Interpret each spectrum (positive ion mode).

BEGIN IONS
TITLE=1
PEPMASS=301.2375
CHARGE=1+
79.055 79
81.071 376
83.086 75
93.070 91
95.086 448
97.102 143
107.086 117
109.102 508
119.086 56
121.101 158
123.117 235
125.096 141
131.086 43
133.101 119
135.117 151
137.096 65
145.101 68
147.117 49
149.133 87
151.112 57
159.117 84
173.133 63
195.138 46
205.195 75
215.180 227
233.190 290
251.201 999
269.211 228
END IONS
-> Ion formula C17H33O4+; adduct and structure open. Class: Fatty Acyls. RT 8.2 min.
Assigned peaks: 79.055: C6H7+ | 81.071: C6H9+ | 83.086: C6H11+ | 93.070: C7H9+ | 95.086: C7H11+ | 97.102: C7H13+ | 107.086: C8H11+ | 109.102: C8H13+ | 119.086: C9H11+ | 121.101: C9H13+ | 123.117: C9H15+ | 125.096: C8H13O+ | 131.086: C10H11+ | 133.101: C10H13+ | 135.117: C10H15+ | 137.096: C9H13O+ | 145.101: C11H13+ | 147.117: C11H15+ | 149.133: C11H17+ | 151.112: C10H15O+ | 159.117: C12H15+ | 205.195: C15H25+ (C2H8O4 lost) | 215.180: C16H23+ (CH10O4 lost) | 233.190: C16H25O+ (CH8O3 lost) | 251.201: C16H27O2+ (CH6O2 lost) | 269.211: C16H29O3+ (CH4O lost)

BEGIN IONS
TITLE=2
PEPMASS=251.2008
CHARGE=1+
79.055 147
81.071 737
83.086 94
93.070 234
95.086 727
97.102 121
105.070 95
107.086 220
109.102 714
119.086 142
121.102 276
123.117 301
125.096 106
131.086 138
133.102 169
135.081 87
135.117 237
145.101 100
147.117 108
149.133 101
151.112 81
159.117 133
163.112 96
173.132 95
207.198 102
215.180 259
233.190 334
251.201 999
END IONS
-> Ion formula C16H27O2+; adduct and structure open. RT 8.2 min.
Assigned peaks: 79.055: C6H7+ | 81.071: C6H9+ | 83.086: C6H11+ | 93.070: C7H9+ | 95.086: C7H11+ | 97.102: C7H13+ | 105.070: C8H9+ | 107.086: C8H11+ | 109.102: C8H13+ | 119.086: C9H11+ | 121.102: C9H13+ | 123.117: C9H15+ | 125.096: C8H13O+ | 131.086: C10H11+ | 133.102: C10H13+ | 135.081: C9H11O+ | 135.117: C10H15+ | 147.117: C11H15+ | 149.133: C11H17+ | 151.112: C10H15O+ | 163.112: C11H15O+ (C5H12O lost) | 173.132: C13H17+ (C3H10O2 lost) | 215.180: C16H23+ (2 H2O lost) | 233.190: C16H25O+ (H2O lost) | 251.201: C16H27O2+ precursor

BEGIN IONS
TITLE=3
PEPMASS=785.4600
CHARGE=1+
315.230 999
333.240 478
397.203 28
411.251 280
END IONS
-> No annotation. RT 8.2 min.

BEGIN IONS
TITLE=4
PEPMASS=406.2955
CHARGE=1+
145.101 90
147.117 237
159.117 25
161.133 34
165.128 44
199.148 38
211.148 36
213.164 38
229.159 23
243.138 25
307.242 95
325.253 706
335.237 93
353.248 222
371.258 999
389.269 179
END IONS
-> Ion formula C24H40NO4+; adduct and structure open. Class: Steroids and steroid derivatives. RT 8.2 min.
Assigned peaks: 145.101: C11H13+ | 147.117: C11H15+ | 165.128: C11H17O+ | 307.242: C23H31+ (CH9NO4 lost) | 325.253: C23H33O+ (CH7NO3 lost) | 335.237: C24H31O+ (H9NO3 lost) | 353.248: C24H33O2+ (2 H2O + NH3 lost) | 371.258: C24H35O3+ (H2O + NH3 lost) | 389.269: C24H37O4+ (NH3 lost)

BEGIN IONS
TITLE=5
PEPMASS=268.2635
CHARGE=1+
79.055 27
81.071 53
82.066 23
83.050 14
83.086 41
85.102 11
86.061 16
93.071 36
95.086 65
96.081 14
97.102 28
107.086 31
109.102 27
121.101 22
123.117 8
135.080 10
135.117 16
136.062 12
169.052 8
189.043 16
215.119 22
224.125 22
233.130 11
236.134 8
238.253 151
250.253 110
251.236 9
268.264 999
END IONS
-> Ion formula C17H34NO+; adduct and structure open. RT 8.3 min.
Assigned peaks: 79.055: C6H7+ | 81.071: C6H9+ | 82.066: C5H8N+ | 83.050: C5H7O+ | 83.086: C6H11+ | 85.102: C6H13+ | 86.061: C4H8NO+ | 93.071: C7H9+ | 95.086: C7H11+ | 96.081: C6H10N+ | 97.102: C7H13+ | 107.086: C8H11+ | 109.102: C8H13+ | 121.101: C9H13+ | 123.117: C9H15+ | 135.117: C10H15+ | 238.253: C16H32N+ (CH2O lost) | 250.253: C17H32N+ (H2O lost) | 268.264: C17H34NO+ precursor

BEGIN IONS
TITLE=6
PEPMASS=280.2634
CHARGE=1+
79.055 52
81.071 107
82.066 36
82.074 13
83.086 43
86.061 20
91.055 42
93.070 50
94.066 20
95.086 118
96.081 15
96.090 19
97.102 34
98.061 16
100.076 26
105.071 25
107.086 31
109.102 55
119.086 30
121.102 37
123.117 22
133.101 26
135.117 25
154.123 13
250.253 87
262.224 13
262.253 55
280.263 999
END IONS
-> Ion formula C18H34NO+; adduct and structure open. RT 8.4 min.
Assigned peaks: 79.055: C6H7+ | 81.071: C6H9+ | 82.066: C5H8N+ | 83.086: C6H11+ | 86.061: C4H8NO+ | 91.055: C7H7+ | 93.070: C7H9+ | 94.066: C6H8N+ | 95.086: C7H11+ | 96.081: C6H10N+ | 97.102: C7H13+ | 98.061: C5H8NO+ | 100.076: C5H10NO+ | 105.071: C8H9+ | 107.086: C8H11+ | 109.102: C8H13+ | 119.086: C9H11+ | 121.102: C9H13+ | 123.117: C9H15+ | 133.101: C10H13+ | 135.117: C10H15+ | 154.123: C9H16NO+ | 250.253: C17H32N+ (CH2O lost) | 262.253: C18H32N+ (H2O lost) | 280.263: C18H34NO+ precursor

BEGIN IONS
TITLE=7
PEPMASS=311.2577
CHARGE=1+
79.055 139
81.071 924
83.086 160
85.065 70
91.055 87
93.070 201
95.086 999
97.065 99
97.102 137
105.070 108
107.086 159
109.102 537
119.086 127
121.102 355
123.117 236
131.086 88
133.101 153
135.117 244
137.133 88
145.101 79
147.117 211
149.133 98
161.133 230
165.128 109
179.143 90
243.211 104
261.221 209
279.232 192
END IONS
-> Ion formula C19H35O3+; adduct and structure open. RT 8.4 min.
Assigned peaks: 79.055: C6H7+ | 81.071: C6H9+ | 83.086: C6H11+ | 85.065: C5H9O+ | 91.055: C7H7+ | 93.070: C7H9+ | 95.086: C7H11+ | 97.065: C6H9O+ | 97.102: C7H13+ | 105.070: C8H9+ | 107.086: C8H11+ | 109.102: C8H13+ | 119.086: C9H11+ | 121.102: C9H13+ | 123.117: C9H15+ | 131.086: C10H11+ | 133.101: C10H13+ | 135.117: C10H15+ | 137.133: C10H17+ | 145.101: C11H13+ | 147.117: C11H15+ | 149.133: C11H17+ | 161.133: C12H17+ | 165.128: C11H17O+ | 179.143: C12H19O+ | 243.211: C18H27+ (CH8O3 lost) | 261.221: C18H29O+ (CH6O2 lost) | 279.232: C18H31O2+ (CH4O lost)

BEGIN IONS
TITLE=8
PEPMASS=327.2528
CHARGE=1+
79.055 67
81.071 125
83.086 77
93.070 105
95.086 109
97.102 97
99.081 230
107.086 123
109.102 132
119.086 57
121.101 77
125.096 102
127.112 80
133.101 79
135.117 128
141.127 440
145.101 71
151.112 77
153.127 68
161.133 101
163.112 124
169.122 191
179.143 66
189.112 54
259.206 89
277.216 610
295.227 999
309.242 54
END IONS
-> C19H35O4+; most likely C19H34O4 as [M+H]+. No structure assigned. Class: Fatty Acyls. RT 8.4 min.
Assigned peaks: 79.055: C6H7+ | 81.071: C6H9+ | 83.086: C6H11+ | 93.070: C7H9+ | 95.086: C7H11+ | 97.102: C7H13+ | 99.081: C6H11O+ | 107.086: C8H11+ | 109.102: C8H13+ | 119.086: C9H11+ | 121.101: C9H13+ | 125.096: C8H13O+ | 127.112: C8H15O+ | 133.101: C10H13+ | 135.117: C10H15+ | 141.127: C9H17O+ | 145.101: C11H13+ | 151.112: C10H15O+ | 153.127: C10H17O+ | 161.133: C12H17+ | 163.112: C11H15O+ | 169.122: C10H17O2+ | 179.143: C12H19O+ | 189.112: C9H17O4+ | 259.206: C18H27O+ (CH8O3 lost) | 277.216: C18H29O2+ (CH6O2 lost) | 295.227: C18H31O3+ (CH4O lost) | 309.242: C19H33O3+ (H2O lost)
Possible structures for C19H34O4 [M+H]+ (probability): CCCCCC(=O)CCCC(=O)CCCCCCCC(=O)OC (in silico) 0.09 | methyl 9,12-dioxooctadecanoate, CCCCCCC(=O)CCC(=O)CCCCCCCC(=O)OC 0.07 | something else 0.84

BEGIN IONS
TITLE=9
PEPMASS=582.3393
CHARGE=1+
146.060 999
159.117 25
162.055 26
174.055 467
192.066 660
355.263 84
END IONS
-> C34H48NO7+; most likely C34H47NO7 as [M+H]+. No structure assigned. Class: Steroids and steroid derivatives. RT 8.4 min.
Assigned peaks: 146.060: C9H8NO+ | 174.055: C10H8NO2+ | 192.066: C10H10NO3+ | 355.263: C24H35O2+
Possible structures for C34H47NO7 [M+H]+ (probability): CC(CCC(=O)O)C1CCC2C3C(O)CC4CC(OC(=O)CC5C(=O)Nc6ccccc65)CCC4(C)C3CC(O)C12C (in silico) 0.17 | something else 0.83

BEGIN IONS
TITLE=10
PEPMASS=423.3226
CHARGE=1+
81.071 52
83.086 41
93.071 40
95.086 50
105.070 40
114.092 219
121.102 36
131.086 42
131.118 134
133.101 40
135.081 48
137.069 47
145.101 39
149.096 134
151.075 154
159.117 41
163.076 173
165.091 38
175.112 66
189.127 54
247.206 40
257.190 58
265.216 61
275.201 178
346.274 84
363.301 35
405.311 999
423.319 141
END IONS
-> Ion formula C24H43N2O4+; adduct and structure open. RT 8.5 min.
Assigned peaks: 81.071: C6H9+ | 83.086: C6H11+ | 95.086: C7H11+ | 114.092: C6H12NO+ | 131.086: C10H11+ | 131.118: C6H15N2O+ | 135.081: C9H11O+ | 149.096: C10H13O+ | 151.075: C9H11O2+ | 159.117: C12H15+ | 163.076: C10H11O2+ | 175.112: C12H15O+ | 189.127: C13H17O+ | 265.216: C17H29O2+ | 275.201: C18H27O2+ | 346.274: C22H36NO2+ (C2H7NO2 lost) | 405.311: C24H41N2O3+ (H2O lost) | 423.319: C24H43N2O4+ precursor

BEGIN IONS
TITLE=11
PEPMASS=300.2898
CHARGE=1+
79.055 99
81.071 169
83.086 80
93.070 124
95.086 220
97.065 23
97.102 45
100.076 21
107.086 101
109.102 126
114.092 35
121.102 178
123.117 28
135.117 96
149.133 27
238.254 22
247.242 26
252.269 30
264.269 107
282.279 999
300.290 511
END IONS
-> Ion formula C18H38NO2+; adduct and structure open. RT 8.5 min.
Assigned peaks: 79.055: C6H7+ | 81.071: C6H9+ | 83.086: C6H11+ | 93.070: C7H9+ | 95.086: C7H11+ | 97.102: C7H13+ | 107.086: C8H11+ | 109.102: C8H13+ | 121.102: C9H13+ | 135.117: C10H15+ | 264.269: C18H34N+ (2 H2O lost) | 282.279: C18H36NO+ (H2O lost) | 300.290: C18H38NO2+ precursor

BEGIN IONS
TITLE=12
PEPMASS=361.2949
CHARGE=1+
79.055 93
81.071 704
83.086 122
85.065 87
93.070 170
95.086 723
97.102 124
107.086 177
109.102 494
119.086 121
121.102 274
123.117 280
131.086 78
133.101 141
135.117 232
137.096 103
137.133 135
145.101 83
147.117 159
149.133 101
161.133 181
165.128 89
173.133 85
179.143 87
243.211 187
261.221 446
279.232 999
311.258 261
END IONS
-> C20H41O5+; most likely C20H40O5 as [M+H]+. No structure assigned. Class: Fatty Acyls. RT 8.5 min.
Assigned peaks: 79.055: C6H7+ | 81.071: C6H9+ | 83.086: C6H11+ | 85.065: C5H9O+ | 93.070: C7H9+ | 95.086: C7H11+ | 97.102: C7H13+ | 107.086: C8H11+ | 109.102: C8H13+ | 119.086: C9H11+ | 121.102: C9H13+ | 123.117: C9H15+ | 131.086: C10H11+ | 133.101: C10H13+ | 135.117: C10H15+ | 137.096: C9H13O+ | 137.133: C10H17+ | 145.101: C11H13+ | 147.117: C11H15+ | 149.133: C11H17+ | 161.133: C12H17+ | 165.128: C11H17O+ | 173.133: C13H17+ | 179.143: C12H19O+ | 243.211: C18H27+ | 261.221: C18H29O+ | 279.232: C18H31O2+ (C2H10O3 lost) | 311.258: C19H35O3+ (CH6O2 lost)

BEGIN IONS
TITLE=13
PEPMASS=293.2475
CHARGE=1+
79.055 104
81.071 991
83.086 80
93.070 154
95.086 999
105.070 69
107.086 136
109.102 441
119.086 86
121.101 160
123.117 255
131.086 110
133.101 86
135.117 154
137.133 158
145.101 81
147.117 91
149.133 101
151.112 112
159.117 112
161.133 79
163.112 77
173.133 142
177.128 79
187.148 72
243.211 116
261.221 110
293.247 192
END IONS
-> Ion formula C19H33O2+; adduct and structure open. Class: Fatty Acyls. RT 8.6 min.
Assigned peaks: 79.055: C6H7+ | 81.071: C6H9+ | 83.086: C6H11+ | 93.070: C7H9+ | 95.086: C7H11+ | 105.070: C8H9+ | 107.086: C8H11+ | 109.102: C8H13+ | 119.086: C9H11+ | 121.101: C9H13+ | 123.117: C9H15+ | 131.086: C10H11+ | 133.101: C10H13+ | 135.117: C10H15+ | 137.133: C10H17+ | 145.101: C11H13+ | 147.117: C11H15+ | 149.133: C11H17+ | 151.112: C10H15O+ | 159.117: C12H15+ | 161.133: C12H17+ | 163.112: C11H15O+ | 177.128: C12H17O+ | 243.211: C18H27+ (CH6O2 lost) | 261.221: C18H29O+ (CH4O lost) | 293.247: C19H33O2+ precursor

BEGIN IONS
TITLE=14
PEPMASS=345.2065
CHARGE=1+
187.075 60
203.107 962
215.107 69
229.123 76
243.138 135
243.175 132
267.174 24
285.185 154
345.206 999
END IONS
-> Ion formula C21H29O4+; adduct and structure open. Class: Prenol lipids. RT 8.6 min.
Assigned peaks: 187.075: C12H11O2+ | 203.107: C13H15O2+ | 215.107: C14H15O2+ | 229.123: C15H17O2+ | 243.138: C16H19O2+ | 243.175: C17H23O+ | 285.185: C19H25O2+ (C2H4O2 lost) | 345.206: C21H29O4+ precursor

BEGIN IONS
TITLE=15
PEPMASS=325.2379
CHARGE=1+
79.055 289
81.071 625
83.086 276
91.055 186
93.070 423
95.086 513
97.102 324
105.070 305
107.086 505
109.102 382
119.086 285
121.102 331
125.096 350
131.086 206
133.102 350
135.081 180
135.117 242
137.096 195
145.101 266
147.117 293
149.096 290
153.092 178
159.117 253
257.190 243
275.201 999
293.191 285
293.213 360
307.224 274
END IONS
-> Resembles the [M+H-H2O]+ spectrum of FA 18:2;O3 (m/z 311.2217); the precursor differs by +CH2. Ion formula C19H33O4+. Suggests one more CH2 (methylated form or homolog). The formula is firmer than the structure. RT 8.6 min.
Assigned peaks: 79.055: C6H7+ | 81.071: C6H9+ | 83.086: C6H11+ | 91.055: C7H7+ | 93.070: C7H9+ | 95.086: C7H11+ | 97.102: C7H13+ | 105.070: C8H9+ | 107.086: C8H11+ | 109.102: C8H13+ | 119.086: C9H11+ | 121.102: C9H13+ | 125.096: C8H13O+ | 131.086: C10H11+ | 133.102: C10H13+ | 135.081: C9H11O+ | 135.117: C10H15+ | 137.096: C9H13O+ | 145.101: C11H13+ | 147.117: C11H15+ | 149.096: C10H13O+ | 159.117: C12H15+ | 257.190: C18H25O+ (CH8O3 lost) | 275.201: C18H27O2+ (CH6O2 lost) | 293.213: C18H29O3+ (CH4O lost)

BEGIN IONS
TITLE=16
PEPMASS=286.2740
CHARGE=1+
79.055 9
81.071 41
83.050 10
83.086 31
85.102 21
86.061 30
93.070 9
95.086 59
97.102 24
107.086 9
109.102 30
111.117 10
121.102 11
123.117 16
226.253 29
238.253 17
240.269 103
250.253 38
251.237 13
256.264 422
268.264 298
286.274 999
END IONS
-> Ion formula C17H36NO2+; adduct and structure open. RT 8.7 min.
Assigned peaks: 81.071: C6H9+ | 83.086: C6H11+ | 85.102: C6H13+ | 86.061: C4H8NO+ | 95.086: C7H11+ | 97.102: C7H13+ | 109.102: C8H13+ | 226.253: C15H32N+ (C2H4O2 lost) | 238.253: C16H32N+ (CH4O2 lost) | 240.269: C16H34N+ (CH2O2 lost) | 250.253: C17H32N+ (2 H2O lost) | 256.264: C16H34NO+ (CH2O lost) | 268.264: C17H34NO+ (H2O lost) | 286.274: C17H36NO2+ precursor

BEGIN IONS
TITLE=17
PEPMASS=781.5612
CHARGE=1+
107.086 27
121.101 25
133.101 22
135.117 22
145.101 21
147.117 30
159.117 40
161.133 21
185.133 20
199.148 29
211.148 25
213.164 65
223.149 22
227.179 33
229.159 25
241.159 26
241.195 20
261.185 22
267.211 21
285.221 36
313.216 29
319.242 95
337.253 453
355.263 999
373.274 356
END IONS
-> Ion formula C48H77O8+; adduct and structure open. Class: Steroids and steroid derivatives. RT 8.7 min.
Assigned peaks: 213.164: C16H21+ | 319.242: C24H31+ | 337.253: C24H33O+ | 355.263: C24H35O2+ | 373.274: C24H37O3+

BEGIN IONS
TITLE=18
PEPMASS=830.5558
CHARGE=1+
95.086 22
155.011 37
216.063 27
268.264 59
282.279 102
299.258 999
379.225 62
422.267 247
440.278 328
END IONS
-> Not annotated. RT 8.7 min.

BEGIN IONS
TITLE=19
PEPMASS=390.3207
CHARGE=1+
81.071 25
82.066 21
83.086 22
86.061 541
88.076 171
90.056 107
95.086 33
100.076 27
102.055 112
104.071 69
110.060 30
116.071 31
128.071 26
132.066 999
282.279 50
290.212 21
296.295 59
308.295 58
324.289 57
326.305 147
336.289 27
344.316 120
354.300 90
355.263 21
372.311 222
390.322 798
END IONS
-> C21H44NO5+; most likely C21H43NO5 as [M+H]+. No structure assigned. RT 8.7 min.
Assigned peaks: 86.061: C4H8NO+ | 88.076: C4H10NO+ | 90.056: C3H8NO2+ | 102.055: C4H8NO2+ | 104.071: C4H10NO2+ | 132.066: C5H10NO3+ | 282.279: C18H36NO+ | 296.295: C19H38NO+ (C2H6O4 lost) | 308.295: C20H38NO+ (CH6O4 lost) | 324.289: C20H38NO2+ (CH6O3 lost) | 326.305: C20H40NO2+ (CH2O2 + H2O lost) | 344.316: C20H42NO3+ (CH2O2 lost) | 354.300: C21H40NO3+ (2 H2O lost) | 372.311: C21H42NO4+ (H2O lost) | 390.322: C21H44NO5+ precursor
Possible structures for C21H43NO5 [M+H]+ (probability): CCCCCCCCCCCCCCC(O)C(O)C(CO)NC(C)C(=O)O (in silico) 0.18 | something else 0.82

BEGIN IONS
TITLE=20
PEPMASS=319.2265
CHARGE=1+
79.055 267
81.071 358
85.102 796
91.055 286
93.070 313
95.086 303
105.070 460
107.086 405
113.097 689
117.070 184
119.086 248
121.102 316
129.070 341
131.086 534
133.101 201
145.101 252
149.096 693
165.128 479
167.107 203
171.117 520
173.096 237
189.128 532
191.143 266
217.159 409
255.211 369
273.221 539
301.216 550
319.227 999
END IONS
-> Ion formula C20H31O3+; adduct and structure open. RT 8.8 min.
Assigned peaks: 79.055: C6H7+ | 81.071: C6H9+ | 85.102: C6H13+ | 91.055: C7H7+ | 93.070: C7H9+ | 95.086: C7H11+ | 105.070: C8H9+ | 107.086: C8H11+ | 113.097: C7H13O+ | 117.070: C9H9+ | 119.086: C9H11+ | 121.102: C9H13+ | 129.070: C10H9+ | 131.086: C10H11+ | 133.101: C10H13+ | 145.101: C11H13+ | 149.096: C10H13O+ | 165.128: C11H17O+ | 167.107: C10H15O2+ | 171.117: C13H15+ | 173.096: C12H13O+ | 189.128: C13H17O+ | 191.143: C13H19O+ | 217.159: C15H21O+ | 255.211: C19H27+ (CH2O2 + H2O lost) | 273.221: C19H29O+ (CH2O2 lost) | 301.216: C20H29O2+ (H2O lost) | 319.227: C20H31O3+ precursor
Possible structures for C20H32O4 [M+H-H2O]+ (probability): 6-[2-oxo-5-(3-oxonon-1-enyl)cyclopentyl]hexanoic acid, CCCCCCC(=O)C=CC1CCC(=O)C1CCCCCC(=O)O 0.22 | something else 0.78

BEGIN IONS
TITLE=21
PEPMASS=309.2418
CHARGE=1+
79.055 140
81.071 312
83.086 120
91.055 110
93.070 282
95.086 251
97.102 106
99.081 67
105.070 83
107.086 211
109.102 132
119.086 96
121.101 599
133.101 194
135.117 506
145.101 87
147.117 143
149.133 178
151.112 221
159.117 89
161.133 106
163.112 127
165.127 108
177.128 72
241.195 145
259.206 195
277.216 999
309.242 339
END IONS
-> Ion formula C19H33O3+; adduct and structure open. Class: Fatty Acyls. RT 8.8 min.
Assigned peaks: 79.055: C6H7+ | 81.071: C6H9+ | 83.086: C6H11+ | 91.055: C7H7+ | 93.070: C7H9+ | 95.086: C7H11+ | 97.102: C7H13+ | 99.081: C6H11O+ | 105.070: C8H9+ | 107.086: C8H11+ | 109.102: C8H13+ | 119.086: C9H11+ | 121.101: C9H13+ | 133.101: C10H13+ | 135.117: C10H15+ | 145.101: C11H13+ | 147.117: C11H15+ | 149.133: C11H17+ | 151.112: C10H15O+ | 159.117: C12H15+ | 161.133: C12H17+ | 163.112: C11H15O+ | 165.127: C11H17O+ | 177.128: C12H17O+ | 241.195: C18H25+ (CH8O3 lost) | 259.206: C18H27O+ (CH6O2 lost) | 277.216: C18H29O2+ (CH4O lost) | 309.242: C19H33O3+ precursor

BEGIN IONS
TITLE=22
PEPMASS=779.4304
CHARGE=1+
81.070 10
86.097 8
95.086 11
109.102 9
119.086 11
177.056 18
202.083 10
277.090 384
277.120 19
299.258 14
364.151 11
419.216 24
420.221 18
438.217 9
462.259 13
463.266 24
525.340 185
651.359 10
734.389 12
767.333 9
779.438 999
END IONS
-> No annotation. RT 8.9 min.

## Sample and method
Sample origin: Mus musculus
Instrument: Q Exactive
Preparation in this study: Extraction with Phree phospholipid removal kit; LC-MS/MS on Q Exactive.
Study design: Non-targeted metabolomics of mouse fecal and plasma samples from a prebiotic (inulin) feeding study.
Sample: material: feces; extract: Phree phospholipid removal kit; treatment: inulin prebiotic
Project: Plasma and Fecal Samples
Repository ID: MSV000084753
